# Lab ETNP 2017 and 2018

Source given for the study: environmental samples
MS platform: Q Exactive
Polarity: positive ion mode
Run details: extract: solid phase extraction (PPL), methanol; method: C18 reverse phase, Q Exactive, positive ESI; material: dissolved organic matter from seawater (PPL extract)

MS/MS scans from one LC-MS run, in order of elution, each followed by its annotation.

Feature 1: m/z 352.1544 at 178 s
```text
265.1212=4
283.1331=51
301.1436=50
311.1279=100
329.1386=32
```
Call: Composition C21H22NO4+; not identified further. Another ion of the same compound would help confirm this.
Annotated peaks: 311.1279 C19H19O4+ loss of C2H3N; 283.1331 C18H19O3+ loss of C3H3NO

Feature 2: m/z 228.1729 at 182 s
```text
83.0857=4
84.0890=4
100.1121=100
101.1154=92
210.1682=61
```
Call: Unknown.

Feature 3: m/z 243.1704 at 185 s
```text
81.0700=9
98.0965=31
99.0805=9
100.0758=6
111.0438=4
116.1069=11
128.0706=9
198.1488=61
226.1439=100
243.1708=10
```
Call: Composition C12H23N2O3+; not identified further.
Annotated peaks: 243.1708 C12H23N2O3+ (precursor); 226.1439 C12H20NO3+ loss of NH3; 198.1488 C11H20NO2+ loss of CH3NO; 128.0706 C6H10NO2+; 116.1069 C6H14NO+; 111.0438 C6H7O2+; 100.0758 C5H10NO+; 99.0805 C6H11O+; 98.0965 C6H12N+; 81.0700 C6H9+
Structure candidates for C12H22N2O3 [M+H]+, most likely first: 11% NC(=O)CCCCC(=O)NCCCCCC=O (in silico); 89% none of these
